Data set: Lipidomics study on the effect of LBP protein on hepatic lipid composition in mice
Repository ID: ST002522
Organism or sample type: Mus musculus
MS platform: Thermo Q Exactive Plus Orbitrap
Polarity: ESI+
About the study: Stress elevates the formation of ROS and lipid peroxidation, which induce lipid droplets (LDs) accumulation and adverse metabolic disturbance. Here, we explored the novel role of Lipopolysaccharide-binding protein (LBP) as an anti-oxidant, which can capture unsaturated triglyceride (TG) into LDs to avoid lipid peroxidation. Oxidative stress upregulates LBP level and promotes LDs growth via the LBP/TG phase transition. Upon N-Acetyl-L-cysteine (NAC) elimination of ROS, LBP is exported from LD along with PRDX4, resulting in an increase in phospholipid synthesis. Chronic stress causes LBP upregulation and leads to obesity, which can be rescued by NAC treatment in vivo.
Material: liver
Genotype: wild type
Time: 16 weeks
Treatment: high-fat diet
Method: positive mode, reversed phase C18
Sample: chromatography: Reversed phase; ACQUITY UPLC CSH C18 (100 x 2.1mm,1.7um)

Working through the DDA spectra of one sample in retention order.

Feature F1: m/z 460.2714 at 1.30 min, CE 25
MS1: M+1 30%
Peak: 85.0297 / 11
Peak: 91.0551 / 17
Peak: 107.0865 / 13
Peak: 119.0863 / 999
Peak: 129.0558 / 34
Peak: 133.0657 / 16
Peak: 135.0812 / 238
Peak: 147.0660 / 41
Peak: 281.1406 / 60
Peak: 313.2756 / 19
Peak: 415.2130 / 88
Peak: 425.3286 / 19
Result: Level 4: C26H38NO6+.
Annotated peaks: 281.1406 C15H21O5+ | 147.0660 C6H11O4+ | 135.0812 C9H11O+ | 119.0863 C9H11+

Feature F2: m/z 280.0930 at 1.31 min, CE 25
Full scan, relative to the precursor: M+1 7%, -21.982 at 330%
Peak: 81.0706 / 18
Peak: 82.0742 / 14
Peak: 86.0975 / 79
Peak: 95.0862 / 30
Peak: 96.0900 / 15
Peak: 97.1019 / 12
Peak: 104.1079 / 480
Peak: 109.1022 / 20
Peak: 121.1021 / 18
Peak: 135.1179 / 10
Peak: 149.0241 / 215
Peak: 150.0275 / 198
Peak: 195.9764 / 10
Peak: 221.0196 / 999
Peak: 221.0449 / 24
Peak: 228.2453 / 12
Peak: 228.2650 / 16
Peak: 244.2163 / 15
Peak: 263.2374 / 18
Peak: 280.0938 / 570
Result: C8H20NO6P, seen as [M+Na]+; assigned to Glycero-3-phosphocholine, C[N+](C)(C)CCOP(=O)([O-])OCC(O)CO. Estimated probability 0.94.
Annotated peaks: 280.0938 C8H20NNaO6P+ precursor | 221.0196 C5H11NaO6P+ | 104.1079 C5H14NO+ choline | 86.0975 C5H12N+
Ranked candidates for C8H20NO6P [M+Na]+: Glycero-3-phosphocholine, C[N+](C)(C)CCOP(=O)([O-])OCC(O)CO 0.94 | other 0.06

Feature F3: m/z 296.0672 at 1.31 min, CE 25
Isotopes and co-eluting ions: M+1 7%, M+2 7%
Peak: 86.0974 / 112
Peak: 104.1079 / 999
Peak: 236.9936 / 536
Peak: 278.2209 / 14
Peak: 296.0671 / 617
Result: C8H20NO6P, seen as [M+K]+; assigned to Glycero-3-phosphocholine, C[N+](C)(C)CCOP(=O)([O-])OCC(O)CO. Estimated probability 0.95.
Annotated peaks: 296.0671 C8H20KNO6P+ precursor | 236.9936 C5H11KO6P+ | 104.1079 C5H14NO+ choline | 86.0974 C5H12N+
Ranked candidates for C8H20NO6P [M+K]+: Glycero-3-phosphocholine, C[N+](C)(C)CCOP(=O)([O-])OCC(O)CO 0.95 | other 0.05

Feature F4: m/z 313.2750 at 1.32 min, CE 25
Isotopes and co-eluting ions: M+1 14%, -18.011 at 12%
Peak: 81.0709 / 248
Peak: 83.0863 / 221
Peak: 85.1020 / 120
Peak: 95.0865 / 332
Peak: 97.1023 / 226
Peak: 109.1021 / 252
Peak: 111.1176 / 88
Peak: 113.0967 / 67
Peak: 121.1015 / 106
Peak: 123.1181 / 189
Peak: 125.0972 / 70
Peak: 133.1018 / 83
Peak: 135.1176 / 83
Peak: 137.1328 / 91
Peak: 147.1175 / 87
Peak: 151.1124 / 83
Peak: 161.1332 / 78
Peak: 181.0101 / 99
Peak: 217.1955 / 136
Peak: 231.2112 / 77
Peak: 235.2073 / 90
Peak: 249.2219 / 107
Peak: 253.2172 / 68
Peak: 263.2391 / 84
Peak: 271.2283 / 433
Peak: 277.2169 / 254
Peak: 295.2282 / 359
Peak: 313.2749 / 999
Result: Composition C19H37O3+; not identified further. Estimated probability 0.99.
Annotated peaks: 313.2749 C19H37O3+ precursor | 271.2283 C16H31O3+ | 263.2391 C18H31O+ | 235.2073 C16H27O+ | 161.1332 C12H17+ | 151.1124 C10H15O+ | 147.1175 C11H15+ | 137.1328 C10H17+ | 135.1176 C10H15+ | 133.1018 C10H13+ | 125.0972 C8H13O+ | 123.1181 C9H15+ | 121.1015 C9H13+ | 113.0967 C7H13O+ | 111.1176 C8H15+ | 109.1021 C8H13+ | 97.1023 C7H13+ | 95.0865 C7H11+ | 85.1020 C6H13+ | 83.0863 C6H11+ | 81.0709 C6H9+

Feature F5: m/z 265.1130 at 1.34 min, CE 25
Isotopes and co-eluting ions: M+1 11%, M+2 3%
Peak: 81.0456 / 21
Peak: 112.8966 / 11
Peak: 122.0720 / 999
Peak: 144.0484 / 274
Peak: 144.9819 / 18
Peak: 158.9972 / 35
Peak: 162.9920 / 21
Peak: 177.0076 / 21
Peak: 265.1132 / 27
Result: Composition C12H17N4OS+; not identified further. Estimated probability 1.00.
Annotated peaks: 265.1132 C12H17N4OS+ precursor | 144.0484 C6H10NOS+ | 122.0720 C6H8N3+

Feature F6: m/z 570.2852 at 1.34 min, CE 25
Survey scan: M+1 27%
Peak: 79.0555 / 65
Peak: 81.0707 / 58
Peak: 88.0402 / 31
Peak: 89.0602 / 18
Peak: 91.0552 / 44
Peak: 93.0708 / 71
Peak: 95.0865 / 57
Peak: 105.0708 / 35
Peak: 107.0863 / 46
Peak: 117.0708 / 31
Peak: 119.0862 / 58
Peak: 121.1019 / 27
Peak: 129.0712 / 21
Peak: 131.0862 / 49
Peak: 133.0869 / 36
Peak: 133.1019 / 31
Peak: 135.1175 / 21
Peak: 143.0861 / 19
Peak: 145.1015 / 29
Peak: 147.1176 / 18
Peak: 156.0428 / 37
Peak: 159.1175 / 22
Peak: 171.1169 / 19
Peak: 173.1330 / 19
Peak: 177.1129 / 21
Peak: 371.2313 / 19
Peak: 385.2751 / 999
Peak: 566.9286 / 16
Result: Tentative: LPS 22:6 (C28H44NO9P, [M+H]+).
Annotated peaks: 173.1330 C13H17+ | 159.1175 C12H15+ | 147.1176 C11H15+ | 145.1015 C11H13+ | 143.0861 C11H11+ | 135.1175 C10H15+ | 133.1019 C10H13+ | 131.0862 C10H11+ | 129.0712 C10H9+ | 121.1019 C9H13+ | 119.0862 C9H11+ | 117.0708 C9H9+ | 107.0863 C8H11+ | 105.0708 C8H9+ | 95.0865 C7H11+ | 93.0708 C7H9+ | 91.0552 C7H7+

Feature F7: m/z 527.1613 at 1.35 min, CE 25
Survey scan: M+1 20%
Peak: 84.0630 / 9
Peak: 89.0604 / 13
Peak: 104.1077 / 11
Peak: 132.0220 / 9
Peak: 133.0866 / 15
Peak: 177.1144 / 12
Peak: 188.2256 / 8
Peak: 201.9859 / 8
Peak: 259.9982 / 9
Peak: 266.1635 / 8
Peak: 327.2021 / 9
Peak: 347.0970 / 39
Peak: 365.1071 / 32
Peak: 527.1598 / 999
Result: Composition C18H32NaO16+; not identified further. Class: Organooxygen compounds. Estimated probability 0.92.
Annotated peaks: 527.1598 C18H32NaO16+ precursor | 347.0970 C12H20NaO10+ | 177.1144 C8H17O4+ | 133.0866 C6H13O3+ | 89.0604 C4H9O2+

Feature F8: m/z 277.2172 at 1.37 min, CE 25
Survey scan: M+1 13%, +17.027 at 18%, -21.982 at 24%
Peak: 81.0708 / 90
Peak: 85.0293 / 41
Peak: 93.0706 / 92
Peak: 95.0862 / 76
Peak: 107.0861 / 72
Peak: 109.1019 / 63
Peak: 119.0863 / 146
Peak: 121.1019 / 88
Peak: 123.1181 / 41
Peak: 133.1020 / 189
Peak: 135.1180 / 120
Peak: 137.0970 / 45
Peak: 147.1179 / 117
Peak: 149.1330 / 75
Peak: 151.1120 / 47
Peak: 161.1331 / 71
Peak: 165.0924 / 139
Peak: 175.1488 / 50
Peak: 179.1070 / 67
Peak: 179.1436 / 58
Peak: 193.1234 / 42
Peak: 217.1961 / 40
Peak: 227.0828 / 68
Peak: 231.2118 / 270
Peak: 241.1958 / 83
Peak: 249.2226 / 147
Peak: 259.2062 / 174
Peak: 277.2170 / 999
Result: Composition C18H29O2+; not identified further. Estimated probability 1.00.
Annotated peaks: 277.2170 C18H29O2+ precursor | 249.2226 C17H29O+ | 231.2118 C17H27+ | 217.1961 C16H25+ | 193.1234 C12H17O2+ | 179.1436 C12H19O+ | 175.1488 C13H19+ | 165.0924 C10H13O2+ | 161.1331 C12H17+ | 151.1120 C10H15O+ | 149.1330 C11H17+ | 147.1179 C11H15+ | 137.0970 C9H13O+ | 135.1180 C10H15+ | 133.1020 C10H13+ | 123.1181 C9H15+ | 121.1019 C9H13+ | 119.0863 C9H11+ | 109.1019 C8H13+ | 107.0861 C8H11+ | 95.0862 C7H11+ | 93.0706 C7H9+ | 85.0293 C4H5O2+ | 81.0708 C6H9+

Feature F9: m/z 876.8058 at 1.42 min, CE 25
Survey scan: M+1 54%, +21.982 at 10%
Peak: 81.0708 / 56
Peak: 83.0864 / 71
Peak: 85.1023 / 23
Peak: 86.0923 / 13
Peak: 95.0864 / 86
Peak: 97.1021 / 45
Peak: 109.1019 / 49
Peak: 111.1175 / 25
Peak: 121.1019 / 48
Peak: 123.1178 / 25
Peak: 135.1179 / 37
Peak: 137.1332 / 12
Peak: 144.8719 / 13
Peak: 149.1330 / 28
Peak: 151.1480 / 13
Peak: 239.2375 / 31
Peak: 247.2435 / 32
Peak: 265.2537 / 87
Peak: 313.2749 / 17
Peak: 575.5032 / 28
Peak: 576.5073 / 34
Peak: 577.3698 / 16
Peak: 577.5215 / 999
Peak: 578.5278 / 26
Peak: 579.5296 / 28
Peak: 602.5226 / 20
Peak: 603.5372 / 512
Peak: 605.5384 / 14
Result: [M+NH4]+ of TG 52:2, C55H102O6 (rule-based lipid annotation).
Annotated peaks: 121.1019 C9H13+ | 109.1019 C8H13+ | 97.1021 C7H13+ | 95.0864 C7H11+ | 83.0864 C6H11+ | 81.0708 C6H9+

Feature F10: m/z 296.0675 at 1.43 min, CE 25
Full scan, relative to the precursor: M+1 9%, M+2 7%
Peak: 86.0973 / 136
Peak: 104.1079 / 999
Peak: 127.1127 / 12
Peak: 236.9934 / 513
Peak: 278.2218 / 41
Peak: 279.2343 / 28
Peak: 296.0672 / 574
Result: C8H20NO6P, seen as [M+K]+; assigned to Glycero-3-phosphocholine, C[N+](C)(C)CCOP(=O)([O-])OCC(O)CO. Class: Glycerophospholipids. Estimated probability 0.95.
Annotated peaks: 296.0672 C8H20KNO6P+ precursor | 104.1079 C5H14NO+ choline | 86.0973 C5H12N+
Ranked candidates for C8H20NO6P [M+K]+: Glycero-3-phosphocholine, C[N+](C)(C)CCOP(=O)([O-])OCC(O)CO 0.95 | other 0.05

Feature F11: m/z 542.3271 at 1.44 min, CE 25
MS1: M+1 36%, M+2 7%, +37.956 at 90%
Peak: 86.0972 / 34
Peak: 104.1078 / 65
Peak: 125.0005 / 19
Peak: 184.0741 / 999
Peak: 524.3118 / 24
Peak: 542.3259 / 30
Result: Lipid: LPC 20:5 (C28H48NO7P, [M+H]+).
Annotated peaks: 542.3259 C28H49NO7P+ precursor | 184.0741 C5H15NO4P+ | 104.1078 C5H14NO+

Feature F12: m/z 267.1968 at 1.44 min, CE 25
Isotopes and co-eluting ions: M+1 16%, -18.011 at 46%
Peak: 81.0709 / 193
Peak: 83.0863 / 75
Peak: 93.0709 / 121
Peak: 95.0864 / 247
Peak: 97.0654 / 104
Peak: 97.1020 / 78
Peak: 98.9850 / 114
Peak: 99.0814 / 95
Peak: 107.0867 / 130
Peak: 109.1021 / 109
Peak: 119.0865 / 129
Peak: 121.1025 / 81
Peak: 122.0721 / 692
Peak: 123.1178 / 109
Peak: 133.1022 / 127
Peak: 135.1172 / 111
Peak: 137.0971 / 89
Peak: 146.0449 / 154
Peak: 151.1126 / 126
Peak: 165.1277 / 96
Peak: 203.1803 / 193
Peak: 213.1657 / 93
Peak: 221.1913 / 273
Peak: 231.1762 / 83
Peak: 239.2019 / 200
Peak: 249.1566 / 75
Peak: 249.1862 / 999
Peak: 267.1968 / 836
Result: Composition C16H27O3+; not identified further. Estimated probability 1.00.
Annotated peaks: 267.1968 C16H27O3+ precursor | 249.1862 C16H25O2+ | 239.2019 C15H27O2+ | 231.1762 C16H23O+ | 221.1913 C15H25O+ | 213.1657 C16H21+ | 203.1803 C15H23+ | 151.1126 C10H15O+ | 137.0971 C9H13O+ | 135.1172 C10H15+ | 133.1022 C10H13+ | 123.1178 C9H15+ | 121.1025 C9H13+ | 119.0865 C9H11+ | 109.1021 C8H13+ | 107.0867 C8H11+ | 99.0814 C6H11O+ | 97.1020 C7H13+ | 97.0654 C6H9O+ | 95.0864 C7H11+ | 93.0709 C7H9+ | 83.0863 C6H11+ | 81.0709 C6H9+

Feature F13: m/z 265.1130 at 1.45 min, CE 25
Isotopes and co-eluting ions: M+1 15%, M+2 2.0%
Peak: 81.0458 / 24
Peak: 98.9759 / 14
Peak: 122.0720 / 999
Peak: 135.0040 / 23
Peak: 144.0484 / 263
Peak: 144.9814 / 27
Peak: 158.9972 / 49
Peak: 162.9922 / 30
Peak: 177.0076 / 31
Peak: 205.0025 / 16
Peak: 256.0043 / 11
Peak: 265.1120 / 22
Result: Composition C12H17N4OS+; not identified further. Estimated probability 1.00.
Annotated peaks: 265.1120 C12H17N4OS+ precursor | 144.0484 C6H10NOS+ | 122.0720 C6H8N3+

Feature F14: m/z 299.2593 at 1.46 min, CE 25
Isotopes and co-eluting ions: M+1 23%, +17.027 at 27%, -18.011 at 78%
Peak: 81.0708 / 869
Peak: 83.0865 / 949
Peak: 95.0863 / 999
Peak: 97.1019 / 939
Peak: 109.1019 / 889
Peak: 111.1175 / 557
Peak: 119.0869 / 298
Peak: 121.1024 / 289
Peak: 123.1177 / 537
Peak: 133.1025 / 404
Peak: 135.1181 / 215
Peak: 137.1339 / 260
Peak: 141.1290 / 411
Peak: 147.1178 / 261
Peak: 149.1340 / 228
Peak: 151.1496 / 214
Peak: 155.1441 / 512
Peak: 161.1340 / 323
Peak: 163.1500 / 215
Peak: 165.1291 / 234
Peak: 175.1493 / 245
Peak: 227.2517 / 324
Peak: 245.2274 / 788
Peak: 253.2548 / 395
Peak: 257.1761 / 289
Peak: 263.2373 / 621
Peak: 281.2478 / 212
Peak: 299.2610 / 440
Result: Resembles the [M+H]+ spectrum of FA 18:2 (m/z 281.2475); the precursor differs by +H2O. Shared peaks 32, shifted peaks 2. Ion formula C18H35O3+. Suggests water added: a hydrated form, or a less dehydrated ion of the same compound. The link is tentative.
Annotated peaks: 299.2610 C18H35O3+ precursor | 245.2274 C18H29+ | 163.1500 C12H19+ | 161.1340 C12H17+ | 155.1441 C10H19O+ | 151.1496 C11H19+ | 149.1340 C11H17+ | 147.1178 C11H15+ | 141.1290 C9H17O+ | 137.1339 C10H17+ | 135.1181 C10H15+ | 133.1025 C10H13+ | 123.1177 C9H15+ | 121.1024 C9H13+ | 119.0869 C9H11+ | 111.1175 C8H15+ | 109.1019 C8H13+ | 97.1019 C7H13+ | 95.0863 C7H11+ | 83.0865 C6H11+ | 81.0708 C6H9+

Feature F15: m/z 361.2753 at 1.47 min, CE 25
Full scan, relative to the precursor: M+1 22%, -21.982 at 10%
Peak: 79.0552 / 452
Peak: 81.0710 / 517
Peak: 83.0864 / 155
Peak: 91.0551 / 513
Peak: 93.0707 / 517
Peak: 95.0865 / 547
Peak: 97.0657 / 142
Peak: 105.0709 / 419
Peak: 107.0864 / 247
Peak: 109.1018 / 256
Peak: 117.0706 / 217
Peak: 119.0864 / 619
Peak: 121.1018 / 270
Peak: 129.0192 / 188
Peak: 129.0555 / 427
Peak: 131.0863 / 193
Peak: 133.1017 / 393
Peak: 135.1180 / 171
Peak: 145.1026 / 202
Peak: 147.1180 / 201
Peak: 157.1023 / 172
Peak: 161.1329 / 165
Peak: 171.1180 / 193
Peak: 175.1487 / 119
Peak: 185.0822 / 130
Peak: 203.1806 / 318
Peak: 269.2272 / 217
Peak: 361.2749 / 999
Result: Composition C23H37O3+; not identified further. Estimated probability 1.00.
Annotated peaks: 361.2749 C23H37O3+ precursor | 203.1806 C15H23+ | 175.1487 C13H19+ | 171.1180 C13H15+ | 161.1329 C12H17+ | 157.1023 C12H13+ | 147.1180 C11H15+ | 145.1026 C11H13+ | 135.1180 C10H15+ | 133.1017 C10H13+ | 131.0863 C10H11+ | 129.0555 C6H9O3+ | 121.1018 C9H13+ | 119.0864 C9H11+ | 117.0706 C9H9+ | 109.1018 C8H13+ | 107.0864 C8H11+ | 105.0709 C8H9+ | 97.0657 C6H9O+ | 95.0865 C7H11+ | 93.0707 C7H9+ | 91.0551 C7H7+ | 83.0864 C6H11+ | 81.0710 C6H9+ | 79.0552 C6H7+

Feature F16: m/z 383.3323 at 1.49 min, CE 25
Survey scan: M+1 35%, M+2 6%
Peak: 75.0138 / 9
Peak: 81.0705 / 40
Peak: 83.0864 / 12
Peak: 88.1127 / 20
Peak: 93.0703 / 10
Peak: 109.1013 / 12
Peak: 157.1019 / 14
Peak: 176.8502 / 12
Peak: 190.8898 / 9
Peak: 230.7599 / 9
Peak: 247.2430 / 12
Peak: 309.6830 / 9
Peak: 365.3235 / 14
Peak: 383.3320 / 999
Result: Composition C27H43O+; not identified further. Estimated probability 0.97.
Annotated peaks: 383.3320 C27H43O+ precursor | 365.3235 C27H41+ | 157.1019 C12H13+ | 109.1013 C8H13+ | 93.0703 C7H9+ | 83.0864 C6H11+ | 81.0705 C6H9+
Ranked candidates: CC(C)CCCC(C)C1CCC2C3=CC=C4CC(O)CCC4(C)C3=CCC21C as [M+H]+ 0.08 | 20,22-dihydroxycholesterol, CC(C)CCC(O)C(C)(O)C1CCC2C3CC=C4CC(O)CCC4(C)C3CCC21C as [M+H-2H2O]+ 0.06 | 7-Oxocholesterol, CC(C)CCCC(C)C1CCC2C3C(=O)C=C4CC(O)CCC4(C)C3CCC12C as [M+H-H2O]+ 0.06 | other 0.80

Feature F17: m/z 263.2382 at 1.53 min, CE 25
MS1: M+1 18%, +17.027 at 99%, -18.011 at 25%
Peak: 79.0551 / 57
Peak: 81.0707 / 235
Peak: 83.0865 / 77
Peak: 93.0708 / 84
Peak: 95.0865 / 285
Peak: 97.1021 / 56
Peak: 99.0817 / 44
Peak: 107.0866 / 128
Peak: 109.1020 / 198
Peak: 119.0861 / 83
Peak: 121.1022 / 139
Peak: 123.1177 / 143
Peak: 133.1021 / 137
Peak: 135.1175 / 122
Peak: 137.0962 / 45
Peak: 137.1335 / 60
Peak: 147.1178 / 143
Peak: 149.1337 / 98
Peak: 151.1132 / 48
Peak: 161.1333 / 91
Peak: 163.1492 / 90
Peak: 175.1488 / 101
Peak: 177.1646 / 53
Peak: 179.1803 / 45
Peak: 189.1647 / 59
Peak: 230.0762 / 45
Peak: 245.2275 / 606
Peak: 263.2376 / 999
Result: Composition C18H31O+; not identified further. Estimated probability 1.00.
Annotated peaks: 263.2376 C18H31O+ precursor | 245.2275 C18H29+ | 189.1647 C14H21+ | 179.1803 C13H23+ | 177.1646 C13H21+ | 175.1488 C13H19+ | 163.1492 C12H19+ | 161.1333 C12H17+ | 151.1132 C10H15O+ | 149.1337 C11H17+ | 147.1178 C11H15+ | 137.1335 C10H17+ | 135.1175 C10H15+ | 133.1021 C10H13+ | 123.1177 C9H15+ | 121.1022 C9H13+ | 119.0861 C9H11+ | 109.1020 C8H13+ | 107.0866 C8H11+ | 99.0817 C6H11O+ | 97.1021 C7H13+ | 95.0865 C7H11+ | 93.0708 C7H9+ | 83.0865 C6H11+ | 81.0707 C6H9+ | 79.0551 C6H7+

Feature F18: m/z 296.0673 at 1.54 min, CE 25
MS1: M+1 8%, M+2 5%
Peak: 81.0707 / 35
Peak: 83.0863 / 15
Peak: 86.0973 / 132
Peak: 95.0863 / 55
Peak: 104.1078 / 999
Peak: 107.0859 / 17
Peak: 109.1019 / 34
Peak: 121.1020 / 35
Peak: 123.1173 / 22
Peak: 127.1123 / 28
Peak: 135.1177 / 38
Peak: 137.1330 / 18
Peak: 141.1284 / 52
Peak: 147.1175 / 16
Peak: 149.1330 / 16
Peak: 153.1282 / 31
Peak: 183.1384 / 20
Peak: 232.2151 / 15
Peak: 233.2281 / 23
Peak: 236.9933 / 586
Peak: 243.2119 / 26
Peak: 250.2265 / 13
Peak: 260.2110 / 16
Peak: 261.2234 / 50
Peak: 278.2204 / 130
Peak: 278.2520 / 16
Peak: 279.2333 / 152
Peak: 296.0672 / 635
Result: C8H20NO6P, seen as [M+K]+; assigned to Glycero-3-phosphocholine, C[N+](C)(C)CCOP(=O)([O-])OCC(O)CO. Class: Glycerophospholipids. Estimated probability 0.90.
Annotated peaks: 296.0672 C8H20KNO6P+ precursor | 104.1078 C5H14NO+ choline | 95.0863 C7H11+ | 86.0973 C5H12N+
Ranked candidates for C8H20NO6P [M+K]+: Glycero-3-phosphocholine, C[N+](C)(C)CCOP(=O)([O-])OCC(O)CO 0.90 | other 0.10

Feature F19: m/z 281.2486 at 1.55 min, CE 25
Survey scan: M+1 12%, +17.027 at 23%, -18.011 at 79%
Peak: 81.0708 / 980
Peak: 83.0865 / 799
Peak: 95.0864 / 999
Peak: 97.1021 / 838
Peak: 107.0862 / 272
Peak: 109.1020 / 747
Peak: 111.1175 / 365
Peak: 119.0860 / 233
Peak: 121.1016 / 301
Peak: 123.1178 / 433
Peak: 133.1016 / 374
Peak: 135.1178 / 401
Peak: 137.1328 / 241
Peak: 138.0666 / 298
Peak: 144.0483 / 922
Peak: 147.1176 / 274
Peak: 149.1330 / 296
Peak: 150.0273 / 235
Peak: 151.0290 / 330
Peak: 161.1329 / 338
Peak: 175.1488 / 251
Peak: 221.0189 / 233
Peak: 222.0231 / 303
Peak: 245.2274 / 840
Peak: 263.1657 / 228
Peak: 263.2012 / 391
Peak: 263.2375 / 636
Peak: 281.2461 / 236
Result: Composition C18H33O2+; not identified further. Estimated probability 1.00.
Annotated peaks: 245.2274 C18H29+ | 149.1330 C11H17+ | 147.1176 C11H15+ | 137.1328 C10H17+ | 135.1178 C10H15+ | 133.1016 C10H13+ | 123.1178 C9H15+ | 121.1016 C9H13+ | 119.0860 C9H11+ | 111.1175 C8H15+ | 109.1020 C8H13+ | 107.0862 C8H11+ | 97.1021 C7H13+ | 95.0864 C7H11+ | 83.0865 C6H11+ | 81.0708 C6H9+

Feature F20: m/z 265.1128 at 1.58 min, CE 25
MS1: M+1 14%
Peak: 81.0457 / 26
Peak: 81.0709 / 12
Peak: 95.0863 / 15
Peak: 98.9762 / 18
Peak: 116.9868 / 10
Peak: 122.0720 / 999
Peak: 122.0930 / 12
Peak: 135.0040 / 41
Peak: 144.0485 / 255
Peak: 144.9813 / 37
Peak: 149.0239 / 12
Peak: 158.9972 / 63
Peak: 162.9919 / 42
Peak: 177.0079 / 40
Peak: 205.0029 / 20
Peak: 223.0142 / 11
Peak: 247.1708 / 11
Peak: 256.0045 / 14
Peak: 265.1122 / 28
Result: Composition C12H17N4OS+; not identified further. Estimated probability 1.00.
Annotated peaks: 265.1122 C12H17N4OS+ precursor | 144.0485 C6H10NOS+ | 122.0720 C6H8N3+

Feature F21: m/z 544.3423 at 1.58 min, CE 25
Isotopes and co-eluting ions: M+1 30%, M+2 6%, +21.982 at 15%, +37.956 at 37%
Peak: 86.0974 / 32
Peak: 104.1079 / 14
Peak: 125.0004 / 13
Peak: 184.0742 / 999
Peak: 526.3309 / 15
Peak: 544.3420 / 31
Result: Ion C28H51NO7P+, likely [M+H]+ of C28H50NO7P; structure open. Estimated probability 0.97.
Annotated peaks: 544.3420 C28H51NO7P+ precursor | 184.0742 C5H15NO4P+

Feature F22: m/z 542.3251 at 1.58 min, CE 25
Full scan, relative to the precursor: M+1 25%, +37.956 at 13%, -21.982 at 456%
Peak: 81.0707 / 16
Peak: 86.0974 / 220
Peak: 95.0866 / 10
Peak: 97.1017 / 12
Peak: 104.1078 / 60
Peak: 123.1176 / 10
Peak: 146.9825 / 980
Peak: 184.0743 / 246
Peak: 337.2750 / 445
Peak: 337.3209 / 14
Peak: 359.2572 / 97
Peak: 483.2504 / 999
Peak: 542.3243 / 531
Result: Ion C26H50NNaO7P+, likely [M+Na]+ of C26H50NO7P; structure open. Estimated probability 0.97.
Annotated peaks: 542.3243 C26H50NNaO7P+ precursor | 483.2504 C23H41NaO7P+ | 337.2750 C19H38NaO3+ | 146.9825 C2H5NaO4P+ | 104.1078 C5H14NO+ | 86.0974 C5H12N+
